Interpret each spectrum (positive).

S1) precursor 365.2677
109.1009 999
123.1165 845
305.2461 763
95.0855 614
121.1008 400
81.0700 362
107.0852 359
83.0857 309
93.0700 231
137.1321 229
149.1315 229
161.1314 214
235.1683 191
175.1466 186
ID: Level 3: related to the [M+H-H2O]+ ion of 1-Naphthalenepentanoic acid, decahydro-2-hydroxy-beta,2,5,5,8a-pentamethyl-, (betaS,1R,2R,8aS)-, CC(CCC1C(C)(O)CCC2C(C)(C)CCCC21C)CC(=O)O, with +C2H2O2 (+58.0055 Da). Ion formula C22H37O4+. The formula is firmer than the structure. tR 14.5 min.
Peak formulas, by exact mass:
  81.0700: C6H9+
  83.0857: C6H11+
  93.0700: C7H9+
  95.0855: C7H11+
  107.0852: C8H11+
  109.1009: C8H13+
  149.1315: C11H17+
  161.1314: C12H17+
  175.1466: C13H19+
  235.1683: C15H23O2+
  305.2461: C20H33O2+ loss of C2H4O2

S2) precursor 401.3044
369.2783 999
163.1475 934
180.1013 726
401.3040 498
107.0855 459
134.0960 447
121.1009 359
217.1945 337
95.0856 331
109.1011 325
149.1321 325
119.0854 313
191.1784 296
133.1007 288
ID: Ion formula C26H41O3+; adduct and structure open. Likely class: Prenol lipids. Confidence 0.99. tR 14.6 min.
Peak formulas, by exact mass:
  95.0856: C7H11+
  107.0855: C8H11+
  109.1011: C8H13+
  119.0854: C9H11+
  149.1321: C11H17+
  163.1475: C12H19+
  191.1784: C14H23+
  217.1945: C16H25+
  369.2783: C25H37O2+ loss of CH4O
  401.3040: C26H41O3+ (precursor)

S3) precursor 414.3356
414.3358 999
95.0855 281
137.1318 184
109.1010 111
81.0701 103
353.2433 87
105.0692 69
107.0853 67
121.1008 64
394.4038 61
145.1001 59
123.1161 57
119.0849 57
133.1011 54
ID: Ion formula C27H44NO2+; adduct and structure open. Confidence 0.97. tR 14.8 min.
Peak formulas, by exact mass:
  81.0701: C6H9+
  95.0855: C7H11+
  105.0692: C8H9+
  107.0853: C8H11+
  109.1010: C8H13+
  119.0849: C9H11+
  145.1001: C11H13+
  414.3358: C27H44NO2+ (precursor)

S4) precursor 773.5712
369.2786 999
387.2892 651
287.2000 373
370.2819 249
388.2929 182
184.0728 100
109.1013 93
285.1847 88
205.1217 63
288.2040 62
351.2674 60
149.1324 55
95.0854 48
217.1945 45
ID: Ion formula C50H77O6+; adduct and structure open. Confidence 0.99. tR 15.3 min.
Peak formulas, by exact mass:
  95.0854: C7H11+
  109.1013: C8H13+
  149.1324: C11H17+
  205.1217: C13H17O2+
  217.1945: C16H25+
  285.1847: C19H25O2+
  287.2000: C19H27O2+
  351.2674: C25H35O+
  369.2786: C25H37O2+
  387.2892: C25H39O3+

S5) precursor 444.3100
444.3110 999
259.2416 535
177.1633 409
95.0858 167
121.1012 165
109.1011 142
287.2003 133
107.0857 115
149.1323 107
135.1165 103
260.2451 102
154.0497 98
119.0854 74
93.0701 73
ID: Ion formula C27H42NO4+; adduct and structure open. Confidence 1.00. tR 14.5 min.
Peak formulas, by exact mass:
  93.0701: C7H9+
  95.0858: C7H11+
  107.0857: C8H11+
  109.1011: C8H13+
  119.0854: C9H11+
  149.1323: C11H17+
  154.0497: C7H8NO3+
  177.1633: C13H21+
  259.2416: C19H31+
  287.2003: C19H27O2+
  444.3110: C27H42NO4+ (precursor)

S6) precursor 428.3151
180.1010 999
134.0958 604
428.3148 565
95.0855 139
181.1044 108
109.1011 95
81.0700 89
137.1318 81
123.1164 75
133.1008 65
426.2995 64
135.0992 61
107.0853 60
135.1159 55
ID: C27H42NO3+; most likely C27H41NO3 as [M+H]+. No structure assigned. Likely class: Macrolide lactams. Confidence 0.97. tR 15.2 min.
Ranked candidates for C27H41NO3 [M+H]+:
  C=CCCCC1CC(C)CCC(C)CC(C)C(=O)N(C)C(Cc2ccccc2)C(=O)O1, p=16%
  other, p=84%
Peak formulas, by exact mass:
  81.0700: C6H9+
  95.0855: C7H11+
  107.0853: C8H11+
  109.1011: C8H13+
  134.0958: C9H12N+
  180.1010: C10H14NO2+
  428.3148: C27H42NO3+ (precursor)

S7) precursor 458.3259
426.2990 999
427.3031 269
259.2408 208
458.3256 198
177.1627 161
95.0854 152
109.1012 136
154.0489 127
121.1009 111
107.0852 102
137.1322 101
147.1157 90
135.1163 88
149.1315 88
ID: Ion formula C28H44NO4+; adduct and structure open. Confidence 0.98. tR 15.0 min.
Peak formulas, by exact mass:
  95.0854: C7H11+
  107.0852: C8H11+
  109.1012: C8H13+
  147.1157: C11H15+
  149.1315: C11H17+
  154.0489: C7H8NO3+
  177.1627: C13H21+
  259.2408: C19H31+
  426.2990: C27H40NO3+ loss of CH4O
  458.3256: C28H44NO4+ (precursor)

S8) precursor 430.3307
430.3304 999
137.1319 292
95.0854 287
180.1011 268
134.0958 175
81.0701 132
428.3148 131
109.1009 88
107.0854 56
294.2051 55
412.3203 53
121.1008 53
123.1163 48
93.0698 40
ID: Ion formula C27H44NO3+; adduct and structure open. Confidence 1.00. tR 15.1 min.
Peak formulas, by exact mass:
  81.0701: C6H9+
  93.0698: C7H9+
  95.0854: C7H11+
  107.0854: C8H11+
  109.1009: C8H13+
  134.0958: C9H12N+
  180.1011: C10H14NO2+
  294.2051: C17H28NO3+
  412.3203: C27H42NO2+ loss of H2O
  430.3304: C27H44NO3+ (precursor)

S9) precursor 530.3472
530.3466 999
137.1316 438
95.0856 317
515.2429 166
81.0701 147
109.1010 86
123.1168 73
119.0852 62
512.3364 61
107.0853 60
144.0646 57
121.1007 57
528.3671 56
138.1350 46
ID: Ion formula C31H48NO6+; adduct and structure open. Confidence 0.96. tR 15.0 min.
Peak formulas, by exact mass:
  81.0701: C6H9+
  95.0856: C7H11+
  107.0853: C8H11+
  109.1010: C8H13+
  119.0852: C9H11+
  144.0646: C6H10NO3+
  512.3364: C31H46NO5+ loss of H2O
  530.3466: C31H48NO6+ (precursor)

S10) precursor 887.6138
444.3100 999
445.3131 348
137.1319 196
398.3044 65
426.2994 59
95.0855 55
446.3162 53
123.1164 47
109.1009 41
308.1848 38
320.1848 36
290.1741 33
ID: Unknown. tR 14.9 min.

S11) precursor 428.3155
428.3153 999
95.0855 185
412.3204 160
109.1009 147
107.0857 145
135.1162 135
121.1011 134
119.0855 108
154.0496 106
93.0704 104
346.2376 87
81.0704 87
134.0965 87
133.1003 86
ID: Ion formula C27H42NO3+; adduct and structure open. Confidence 0.98. tR 14.7 min.
Peak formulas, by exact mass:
  81.0704: C6H9+
  93.0704: C7H9+
  95.0855: C7H11+
  107.0857: C8H11+
  109.1009: C8H13+
  119.0855: C9H11+
  134.0965: C9H12N+
  154.0496: C7H8NO3+
  346.2376: C21H32NO3+ loss of C6H10
  428.3153: C27H42NO3+ (precursor)

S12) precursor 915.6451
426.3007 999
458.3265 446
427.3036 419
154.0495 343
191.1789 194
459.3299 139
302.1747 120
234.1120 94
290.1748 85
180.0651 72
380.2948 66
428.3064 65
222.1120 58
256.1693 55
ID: Ion formula C56H87N2O8+; adduct and structure open. Confidence 0.94. tR 15.3 min.
Peak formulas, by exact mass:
  154.0495: C7H8NO3+
  180.0651: C9H10NO3+
  191.1789: C14H23+
  222.1120: C12H16NO3+
  234.1120: C13H16NO3+
  256.1693: C17H22NO+
  290.1748: C17H24NO3+
  302.1747: C18H24NO3+
  380.2948: C26H38NO+
  426.3007: C27H40NO3+
  458.3265: C28H44NO4+

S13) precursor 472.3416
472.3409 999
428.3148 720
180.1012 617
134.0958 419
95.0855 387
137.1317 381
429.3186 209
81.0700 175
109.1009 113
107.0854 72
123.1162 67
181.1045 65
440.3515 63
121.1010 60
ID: Ion formula C29H46NO4+; adduct and structure open. Confidence 0.96. tR 15.2 min.
Peak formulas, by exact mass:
  81.0700: C6H9+
  95.0855: C7H11+
  107.0854: C8H11+
  109.1009: C8H13+
  134.0958: C9H12N+
  180.1012: C10H14NO2+
  428.3148: C27H42NO3+ loss of C2H4O
  472.3409: C29H46NO4+ (precursor)

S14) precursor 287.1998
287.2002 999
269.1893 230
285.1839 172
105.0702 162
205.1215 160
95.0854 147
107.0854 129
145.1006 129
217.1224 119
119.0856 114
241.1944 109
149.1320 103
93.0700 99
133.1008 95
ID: Ion formula C19H27O2+; adduct and structure open. Confidence 1.00. tR 15.3 min.
Peak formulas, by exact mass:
  93.0700: C7H9+
  95.0854: C7H11+
  105.0702: C8H9+
  107.0854: C8H11+
  119.0856: C9H11+
  145.1006: C11H13+
  149.1320: C11H17+
  205.1215: C13H17O2+ loss of C6H10
  217.1224: C14H17O2+ loss of C5H10
  241.1944: C18H25+ loss of CH2O2
  269.1893: C19H25O+ loss of H2O
  287.2002: C19H27O2+ (precursor)

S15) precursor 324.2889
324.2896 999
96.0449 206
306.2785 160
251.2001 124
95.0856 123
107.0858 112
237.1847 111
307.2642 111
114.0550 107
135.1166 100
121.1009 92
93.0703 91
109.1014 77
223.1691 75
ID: C20H38NO2+; most likely C20H37NO2 as [M+H]+. No structure assigned. Confidence 0.86. tR 15.3 min.
Peak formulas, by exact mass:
  93.0703: C7H9+
  95.0856: C7H11+
  96.0449: C5H6NO+
  107.0858: C8H11+
  109.1014: C8H13+
  114.0550: C5H8NO2+
  223.1691: C14H23O2+
  237.1847: C15H25O2+ loss of C5H13N
  251.2001: C16H27O2+ loss of C4H11N
  306.2785: C20H36NO+ loss of H2O
  307.2642: C20H35O2+ loss of NH3
  324.2896: C20H38NO2+ (precursor)

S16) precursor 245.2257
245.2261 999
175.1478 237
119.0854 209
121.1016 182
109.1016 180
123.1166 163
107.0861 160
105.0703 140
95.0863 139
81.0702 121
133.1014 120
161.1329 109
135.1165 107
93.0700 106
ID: Ion formula C18H29+; adduct and structure open. Confidence 1.00. tR 15.5 min.
Peak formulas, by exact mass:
  81.0702: C6H9+
  93.0700: C7H9+
  95.0863: C7H11+
  105.0703: C8H9+
  107.0861: C8H11+
  109.1016: C8H13+
  119.0854: C9H11+
  161.1329: C12H17+ loss of C6H12
  175.1478: C13H19+ loss of C5H10
  245.2261: C18H29+ (precursor)

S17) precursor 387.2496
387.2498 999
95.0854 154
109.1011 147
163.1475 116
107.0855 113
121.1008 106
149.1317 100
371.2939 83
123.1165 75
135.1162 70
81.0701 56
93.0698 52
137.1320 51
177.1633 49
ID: Ion formula C22H36NaO4+; adduct and structure open. Likely class: Prenol lipids. Confidence 0.95. tR 14.5 min.
Peak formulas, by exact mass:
  81.0701: C6H9+
  93.0698: C7H9+
  95.0854: C7H11+
  107.0855: C8H11+
  109.1011: C8H13+
  149.1317: C11H17+
  163.1475: C12H19+
  177.1633: C13H21+
  387.2498: C22H36NaO4+ (precursor)

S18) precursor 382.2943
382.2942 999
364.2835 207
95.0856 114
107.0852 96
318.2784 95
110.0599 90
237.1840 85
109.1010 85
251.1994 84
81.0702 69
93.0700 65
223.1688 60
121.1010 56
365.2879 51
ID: Ion formula C22H40NO4+; adduct and structure open. Confidence 0.99. tR 14.6 min.
Peak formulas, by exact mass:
  81.0702: C6H9+
  93.0700: C7H9+
  95.0856: C7H11+
  107.0852: C8H11+
  109.1010: C8H13+
  110.0599: C6H8NO+
  223.1688: C14H23O2+
  237.1840: C15H25O2+
  251.1994: C16H27O2+
  318.2784: C21H36NO+ loss of CH2O2 + H2O
  364.2835: C22H38NO3+ loss of H2O
  382.2942: C22H40NO4+ (precursor)

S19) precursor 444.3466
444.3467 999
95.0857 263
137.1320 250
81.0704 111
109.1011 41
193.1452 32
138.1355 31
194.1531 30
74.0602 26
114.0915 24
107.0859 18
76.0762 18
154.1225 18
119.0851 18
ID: C28H46NO3+; most likely C28H45NO3 as [M+H]+. No structure assigned. Confidence 0.94. tR 15.6 min.
Peak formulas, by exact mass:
  74.0602: C3H8NO+
  76.0762: C3H10NO+
  81.0704: C6H9+
  95.0857: C7H11+
  107.0859: C8H11+
  109.1011: C8H13+
  114.0915: C6H12NO+
  119.0851: C9H11+
  154.1225: C9H16NO+
  194.1531: C12H20NO+
  444.3467: C28H46NO3+ (precursor)

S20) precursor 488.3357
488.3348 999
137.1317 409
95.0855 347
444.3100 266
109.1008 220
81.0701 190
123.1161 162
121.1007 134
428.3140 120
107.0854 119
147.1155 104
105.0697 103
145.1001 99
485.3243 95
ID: Tentative composition C29H46NO5+. Confidence 0.82. tR 15.0 min.
Peak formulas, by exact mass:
  81.0701: C6H9+
  95.0855: C7H11+
  105.0697: C8H9+
  107.0854: C8H11+
  109.1008: C8H13+
  145.1001: C11H13+
  147.1155: C11H15+
  428.3140: C27H42NO3+ loss of C2H4O2
  444.3100: C27H42NO4+ loss of C2H4O
  488.3348: C29H46NO5+ (precursor)

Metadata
Organism or sample type: Tethya (sponge)
Material: frozen sponge tissue
Setting: Solomon Islands
Extract: dichloromethane-methanol (1:1)
Method: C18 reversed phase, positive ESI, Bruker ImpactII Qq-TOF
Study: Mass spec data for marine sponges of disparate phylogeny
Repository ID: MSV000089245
